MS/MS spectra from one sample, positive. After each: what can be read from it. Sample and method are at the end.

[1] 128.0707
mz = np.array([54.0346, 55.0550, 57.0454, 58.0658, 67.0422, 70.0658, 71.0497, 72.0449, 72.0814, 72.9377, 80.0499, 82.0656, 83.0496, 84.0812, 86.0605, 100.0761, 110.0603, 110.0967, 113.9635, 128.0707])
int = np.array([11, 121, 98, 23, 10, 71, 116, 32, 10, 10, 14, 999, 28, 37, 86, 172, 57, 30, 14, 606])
ion = ["", "C4H7+ (C2H3NO2 lost)", "", "", "", "C4H8N+ (C2H2O2 lost)", "C4H7O+ (C2H3NO lost)", "", "", "", "", "C5H8N+ (CH2O2 lost)", "", "", "C4H8NO+ (C2H2O lost)", "C5H10NO+ (CO lost)", "C6H8NO+ (H2O lost)", "", "", "C6H10NO2+ (precursor)"]
Ion formula C6H10NO2+; adduct and structure open. Estimated probability 1.00. Eluted at 0.8 min.

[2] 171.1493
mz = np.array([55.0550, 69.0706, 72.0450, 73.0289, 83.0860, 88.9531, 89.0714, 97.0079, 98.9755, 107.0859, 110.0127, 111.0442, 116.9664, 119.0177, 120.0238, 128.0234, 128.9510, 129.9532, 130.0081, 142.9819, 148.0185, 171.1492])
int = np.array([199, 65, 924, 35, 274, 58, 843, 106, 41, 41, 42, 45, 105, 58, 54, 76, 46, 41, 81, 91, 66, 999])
ion = ["C4H7+", "C5H9+", "C3H6NO+ (C6H13N lost)", "", "C6H11+ (C3H8N2O lost)", "", "C3H9N2O+ (C6H10 lost)", "", "", "C8H11+ (CH8N2O lost)", "", "", "", "", "", "", "", "", "", "", "", "C9H19N2O+ (precursor)"]
C9H19N2O+; most likely C9H18N2O as [M+H]+. No structure assigned. Estimated probability 0.91. Eluted at 0.9 min.
Ranked candidates for C9H18N2O [M+H]+: 3-Cyclohexyl-1,1-dimethylurea, CN(C)C(=O)NC1CCCCC1 0.24; none of these 0.76

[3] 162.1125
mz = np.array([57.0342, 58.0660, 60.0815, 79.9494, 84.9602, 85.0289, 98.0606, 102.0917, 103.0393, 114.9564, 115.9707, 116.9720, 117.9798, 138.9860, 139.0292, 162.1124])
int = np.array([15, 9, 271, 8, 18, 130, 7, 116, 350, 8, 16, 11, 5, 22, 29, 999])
ion = ["C3H5O+", "", "C3H10N+", "", "", "C4H5O2+ (C3H11NO lost)", "", "C5H12NO+ (C2H4O2 lost)", "C4H7O3+ (C3H9N lost)", "", "", "", "", "", "", "C7H16NO3+ (precursor)"]
Ion formula C7H16NO3+; adduct and structure open. Estimated probability 1.00. Eluted at 0.8 min.

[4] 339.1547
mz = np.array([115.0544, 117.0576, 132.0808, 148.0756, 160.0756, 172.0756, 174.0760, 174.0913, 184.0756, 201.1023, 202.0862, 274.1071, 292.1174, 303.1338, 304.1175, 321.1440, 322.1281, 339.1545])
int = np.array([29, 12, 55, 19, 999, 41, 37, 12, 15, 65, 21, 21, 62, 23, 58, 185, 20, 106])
ion = ["", "", "C9H10N+", "", "C10H10NO+", "C11H10NO+", "", "", "", "C12H13N2O+", "", "", "", "", "C16H18NO5+ (H2O + NH3 lost)", "", "", "C16H23N2O6+ (precursor)"]
C16H23N2O6+; most likely C16H22N2O6 as [M+H]+. No structure assigned. Estimated probability 1.00. Eluted at 0.6 min.
Ranked candidates for C16H22N2O6 [M+H]+: Oc1ccc2[nH]cc(CCNCC3(O)OCC(O)C(O)C3O)c2c1 0.11; OCC1OC(O)C(NCCc2c[nH]c3ccc(O)cc23)C(O)C1O (in silico) 0.04; OCC1OC(NCCc2c[nH]c3ccc(O)cc23)C(O)C(O)C1O (in silico) 0.04; none of these 0.81

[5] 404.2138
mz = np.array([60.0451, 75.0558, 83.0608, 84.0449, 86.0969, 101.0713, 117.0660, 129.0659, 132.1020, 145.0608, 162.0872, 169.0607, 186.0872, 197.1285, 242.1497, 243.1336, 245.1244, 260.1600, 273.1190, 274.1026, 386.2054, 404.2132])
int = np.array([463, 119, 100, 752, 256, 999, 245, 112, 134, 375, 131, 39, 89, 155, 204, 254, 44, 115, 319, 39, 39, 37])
ion = ["C2H6NO+", "C2H7N2O+", "C4H7N2+", "C4H6NO+", "C5H12N+", "C4H9N2O+", "C4H9N2O2+", "C5H9N2O2+", "C6H14NO2+", "C5H9N2O3+", "C5H12N3O3+", "", "C7H12N3O3+", "C10H17N2O2+", "C11H20N3O3+", "", "C9H17N4O4+", "", "C10H17N4O5+", "", "", "C16H30N5O7+ (precursor)"]
C16H30N5O7+; most likely C16H29N5O7 as [M+H]+. No structure assigned. Estimated probability 1.00. Eluted at 0.9 min.
Ranked candidates for C16H29N5O7 [M+H]+: CC(C)CC(NC(=O)C(CCC(N)=O)NC(=O)CNC(=O)C(N)CO)C(=O)O (in silico) 0.15; none of these 0.85

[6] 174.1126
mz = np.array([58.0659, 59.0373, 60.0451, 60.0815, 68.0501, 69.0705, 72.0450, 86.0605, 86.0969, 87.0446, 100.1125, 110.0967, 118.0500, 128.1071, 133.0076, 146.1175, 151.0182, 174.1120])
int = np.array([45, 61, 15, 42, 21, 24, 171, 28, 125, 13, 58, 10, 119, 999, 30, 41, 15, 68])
ion = ["C3H8N+", "", "", "C3H10N+", "", "", "C3H6NO+", "", "C5H12N+ (C3H4O3 lost)", "", "C6H14N+ (C2H2O3 lost)", "", "C4H8NO3+ (C4H8 lost)", "C7H14NO+ (CH2O2 lost)", "", "C7H16NO2+ (CO lost)", "", "C8H16NO3+ (precursor)"]
Ion formula C8H16NO3+; adduct and structure open. Estimated probability 1.00. Eluted at 0.6 min.

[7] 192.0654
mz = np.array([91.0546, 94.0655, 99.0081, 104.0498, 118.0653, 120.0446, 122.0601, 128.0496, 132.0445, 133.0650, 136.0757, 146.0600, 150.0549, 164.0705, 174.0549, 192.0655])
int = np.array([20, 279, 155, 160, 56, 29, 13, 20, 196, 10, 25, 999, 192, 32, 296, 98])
ion = ["", "C6H8N+ (C4H2O3 lost)", "C4H3O3+ (C6H7N lost)", "C7H6N+ (C3H4O3 lost)", "C8H8N+ (C2H2O3 lost)", "", "", "", "C8H6NO+ (C2H4O2 lost)", "", "", "C9H8NO+ (CH2O2 lost)", "C8H8NO2+ (C2H2O lost)", "", "C10H8NO2+ (H2O lost)", "C10H10NO3+ (precursor)"]
Ion formula C10H10NO3+; adduct and structure open. Estimated probability 1.00. Eluted at 0.7 min.

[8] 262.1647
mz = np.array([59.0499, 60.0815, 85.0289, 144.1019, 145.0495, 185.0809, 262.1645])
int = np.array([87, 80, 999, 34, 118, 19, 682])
ion = ["C3H7O+", "C3H10N+", "C4H5O2+", "", "C6H9O4+", "", "C12H24NO5+ (precursor)"]
[M+H]+ of CAR 5:0;O, C12H23NO5 (rule-based lipid annotation). Eluted at 0.6 min.

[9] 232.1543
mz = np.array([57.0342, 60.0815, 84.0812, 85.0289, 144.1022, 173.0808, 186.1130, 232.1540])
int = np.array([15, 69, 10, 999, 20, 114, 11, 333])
ion = ["", "C3H10N+", "", "C4H5O2+", "", "C8H13O4+ (C3H9N lost)", "", "C11H22NO4+ (precursor)"]
[M+H]+ of CAR 4:0, C11H21NO4 (rule-based lipid annotation). Eluted at 0.9 min.

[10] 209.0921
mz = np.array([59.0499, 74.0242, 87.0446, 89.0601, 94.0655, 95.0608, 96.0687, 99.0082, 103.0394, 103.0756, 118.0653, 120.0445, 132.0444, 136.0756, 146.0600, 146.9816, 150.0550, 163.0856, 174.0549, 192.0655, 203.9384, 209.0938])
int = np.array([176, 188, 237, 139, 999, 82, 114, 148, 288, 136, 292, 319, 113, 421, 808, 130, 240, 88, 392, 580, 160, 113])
ion = ["", "C2H4NO2+", "", "", "C6H8N+", "", "", "C4H3O3+", "", "", "C8H8N+ (C2H5NO3 lost)", "C7H6NO+ (C3H7NO2 lost)", "C8H6NO+ (C2H7NO2 lost)", "C8H10NO+ (C2H3NO2 lost)", "C9H8NO+ (CH5NO2 lost)", "", "C8H8NO2+ (C2H5NO lost)", "", "C10H8NO2+ (H2O + NH3 lost)", "C10H10NO3+ (NH3 lost)", "", "C10H13N2O3+ (precursor)"]
C10H12N2O3, [M+H]+: Kynurenine or an isomer (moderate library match). Nc1ccccc1C(=O)CC(N)C(=O)O. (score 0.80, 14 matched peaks). Eluted at 0.9 min.

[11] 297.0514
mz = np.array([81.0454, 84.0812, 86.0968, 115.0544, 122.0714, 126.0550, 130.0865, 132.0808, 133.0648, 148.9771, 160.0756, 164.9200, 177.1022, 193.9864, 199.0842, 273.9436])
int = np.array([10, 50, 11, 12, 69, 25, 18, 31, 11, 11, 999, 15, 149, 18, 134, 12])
Unassigned. Eluted at 0.6 min.

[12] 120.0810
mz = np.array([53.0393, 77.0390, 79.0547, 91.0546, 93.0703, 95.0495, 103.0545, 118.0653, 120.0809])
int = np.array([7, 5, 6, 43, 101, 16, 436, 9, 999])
ion = ["", "", "", "C7H7+ (CH3N lost)", "C7H9+ (HCN lost)", "", "C8H7+ (NH3 lost)", "", "C8H10N+ (precursor)"]
Ion formula C8H10N+; adduct and structure open. Estimated probability 1.00. Eluted at 0.7 min.

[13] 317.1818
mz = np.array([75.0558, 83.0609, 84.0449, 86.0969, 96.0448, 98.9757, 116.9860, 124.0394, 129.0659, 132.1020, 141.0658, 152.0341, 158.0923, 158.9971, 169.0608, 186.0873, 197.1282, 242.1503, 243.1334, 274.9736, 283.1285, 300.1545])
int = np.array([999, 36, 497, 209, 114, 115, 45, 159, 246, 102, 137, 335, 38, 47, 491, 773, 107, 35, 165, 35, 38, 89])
ion = ["C2H7N2O+", "", "C4H6NO+", "C5H12N+", "C5H6NO+", "", "", "C6H6NO2+", "C5H9N2O2+", "C6H14NO2+", "C6H9N2O2+", "C7H6NO3+", "", "", "C7H9N2O3+", "C7H12N3O3+", "C10H17N2O2+", "", "", "", "", ""]
C13H25N4O5+; most likely C13H24N4O5 as [M+H]+. No structure assigned. Estimated probability 1.00. Eluted at 0.9 min.
Ranked candidates for C13H24N4O5 [M+H]+: Gly-Gln-Leu, CC(C)CC(NC(=O)C(CCC(N)=O)NC(=O)CN)C(=O)O 0.24; Gly-Gln-Ile, CCC(C)C(NC(=O)C(CCC(N)=O)NC(=O)CN)C(=O)O 0.04; none of these 0.72

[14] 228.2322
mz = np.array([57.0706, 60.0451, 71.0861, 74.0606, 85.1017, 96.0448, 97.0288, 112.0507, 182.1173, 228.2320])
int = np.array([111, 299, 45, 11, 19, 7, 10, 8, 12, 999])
ion = ["C4H9+", "C2H6NO+", "C5H11+", "", "C6H13+", "", "", "", "", "C14H30NO+ (precursor)"]
C14H30NO+; most likely C14H29NO as [M+H]+. No structure assigned. Estimated probability 0.92. Eluted at 0.6 min.
Ranked candidates for C14H29NO [M+H]+: N-dodecylacetamide, CCCCCCCCCCCCNC(C)=O 0.48; none of these 0.52

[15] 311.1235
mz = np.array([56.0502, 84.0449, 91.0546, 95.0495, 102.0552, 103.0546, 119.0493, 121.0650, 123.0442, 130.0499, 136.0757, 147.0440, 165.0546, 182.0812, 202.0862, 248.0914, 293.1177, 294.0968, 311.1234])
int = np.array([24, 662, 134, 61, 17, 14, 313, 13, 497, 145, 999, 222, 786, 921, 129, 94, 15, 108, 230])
ion = ["", "C4H6NO+", "C7H7+ benzyl/tropylium", "C6H7O+ (piece *c1ccc(O)cc1)", "", "", "C8H7O+", "", "C7H7O2+", "C5H8NO3+ (piece *C(=O)CCC(N)C(=O)O)", "C8H10NO+ tyrosine immonium", "C9H7O2+", "C9H9O3+ (piece *C(Cc1ccc(O)cc1)C(=O)O)", "C9H12NO3+ (piece *NC(Cc1ccc(O)cc1)C(=O)O)", "C12H12NO2+", "C13H14NO4+ (CH5NO2 lost)", "", "C14H16NO6+ (NH3 lost)", "C14H19N2O6+ (precursor)"]
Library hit: Glutamyltyrosine; C14H18N2O6; [M+H]+; NC(CCC(=O)NC(Cc1ccc(O)cc1)C(=O)O)C(=O)O. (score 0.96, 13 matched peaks). Eluted at 0.8 min.

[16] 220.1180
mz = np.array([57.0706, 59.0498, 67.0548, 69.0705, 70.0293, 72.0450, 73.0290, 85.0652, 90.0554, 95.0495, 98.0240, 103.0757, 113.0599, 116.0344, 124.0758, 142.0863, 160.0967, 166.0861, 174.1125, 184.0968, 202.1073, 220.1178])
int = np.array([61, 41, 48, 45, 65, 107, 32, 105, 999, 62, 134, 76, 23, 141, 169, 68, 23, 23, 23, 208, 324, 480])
ion = ["C4H9+", "C3H7O+", "C5H7+", "C5H9+", "C3H4NO+", "C3H6NO+", "C3H5O2+", "C5H9O+", "C3H8NO2+", "C6H7O+", "C4H4NO2+", "C5H11O2+ (piece *C(O)C(C)(C)CO)", "C6H9O2+", "C4H6NO3+ (piece *C(=O)NCCC(=O)O)", "C7H10NO+ (C2H8O4 lost)", "C7H12NO2+ (C2H6O3 lost)", "C7H14NO3+ (piece *CNC(=O)C(O)C(C)(C)CO)", "C9H12NO2+ (3 H2O lost)", "C8H16NO3+ (CH2O2 lost)", "C9H14NO3+ (2 H2O lost)", "C9H16NO4+ (H2O lost)", "C9H18NO5+ (precursor)"]
Putatively pantothenic acid (C9H17NO5, [M+H]+): CC(C)(CO)C(O)C(=O)NCCC(=O)O. Eluted at 0.8 min.

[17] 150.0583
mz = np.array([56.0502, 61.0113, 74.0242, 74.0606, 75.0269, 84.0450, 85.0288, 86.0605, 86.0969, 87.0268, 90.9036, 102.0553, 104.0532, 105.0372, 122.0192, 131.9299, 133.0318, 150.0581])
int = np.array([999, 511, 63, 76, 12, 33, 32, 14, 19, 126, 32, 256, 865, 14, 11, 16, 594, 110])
ion = ["C3H6N+ (C2H6O2S lost)", "C2H5S+ (C3H7NO2 lost)", "C2H4NO2+ (C3H8S lost)", "C3H8NO+ (C2H4OS lost)", "", "C4H6NO+ (CH6OS lost)", "C4H5O2+ (CH7NS lost)", "", "", "C4H7S+ (CH5NO2 lost)", "", "C4H8NO2+ (CH4S lost)", "C4H10NS+ (CH2O2 lost)", "C4H9OS+ (CH3NO lost)", "", "", "C5H9O2S+ (NH3 lost)", "C5H12NO2S+ (precursor)"]
Level 2: Methionine | C5H11NO2S | [M+H]+ | CSCCC(N)C(=O)O. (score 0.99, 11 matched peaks). Eluted at 0.5 min.

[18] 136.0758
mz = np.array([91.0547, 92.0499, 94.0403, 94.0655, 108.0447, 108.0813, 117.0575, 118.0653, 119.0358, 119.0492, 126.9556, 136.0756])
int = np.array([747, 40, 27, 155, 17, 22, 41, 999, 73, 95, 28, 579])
ion = ["C7H7+ (CH3NO lost)", "", "", "C6H8N+ (C2H2O lost)", "", "", "", "C8H8N+ (H2O lost)", "", "C8H7O+ (NH3 lost)", "", "C8H10NO+ (precursor)"]
Ion formula C8H10NO+; adduct and structure open. May be an in-source fragment. Estimated probability 1.00. Eluted at 0.7 min.

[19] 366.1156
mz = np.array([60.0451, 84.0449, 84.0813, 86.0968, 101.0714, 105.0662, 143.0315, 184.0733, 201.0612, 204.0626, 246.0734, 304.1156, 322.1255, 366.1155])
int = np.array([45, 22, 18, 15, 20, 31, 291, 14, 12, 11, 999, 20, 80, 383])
ion = ["C2H6NO+", "", "", "", "", "", "C4H8NaO4+", "", "", "", "C11H13NNaO4+", "", "", "C15H21NNaO8+ (precursor)"]
C15H21NNaO8+; most likely C15H21NO8 as [M+Na]+. No structure assigned. Likely class: Carboxylic acids and derivatives. Estimated probability 0.98. Eluted at 0.6 min.
Ranked candidates for C15H21NO8 [M+Na]+: O=CC(NC(Cc1ccc(O)cc1)C(=O)O)C(O)C(O)C(O)CO (in silico) 0.09; N-(1-deoxy-fructopyranos-1-yl)-tyrosine betaine, O=C(O)C(Cc1ccc(O)cc1)NCC1(O)OCC(O)C(O)C1O 0.07; O=C(O)C(Cc1ccc(O)cc1)N=CC(O)C(O)C(O)C(O)CO (in silico) 0.03; none of these 0.81

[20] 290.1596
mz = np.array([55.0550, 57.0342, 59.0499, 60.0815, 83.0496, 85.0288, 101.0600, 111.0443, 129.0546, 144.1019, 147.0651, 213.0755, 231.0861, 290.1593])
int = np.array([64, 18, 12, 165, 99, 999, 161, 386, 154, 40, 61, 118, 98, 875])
ion = ["C4H7+", "C3H5O+", "", "C3H10N+", "C5H7O+", "C4H5O2+", "C5H9O2+", "C6H7O2+", "C6H9O3+", "C7H14NO2+", "", "C10H13O5+ (C3H11NO lost)", "C10H15O6+ (C3H9N lost)", "C13H24NO6+ (precursor)"]
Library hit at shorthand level: CAR 6:1;O2 | C13H23NO6 | [M+H]+. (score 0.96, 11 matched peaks). Eluted at 0.8 min.

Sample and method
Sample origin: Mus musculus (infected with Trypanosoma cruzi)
Mass spectrometer: Q Exactive
Treatment: vehicle
Latitude and longitude as deposited: 35.19 N, 97.44 W
Health: acute Chagas disease
Material: blood plasma
Method: polar C18, positive mode, Q Exactive
Extract: methanol (100%)
Project: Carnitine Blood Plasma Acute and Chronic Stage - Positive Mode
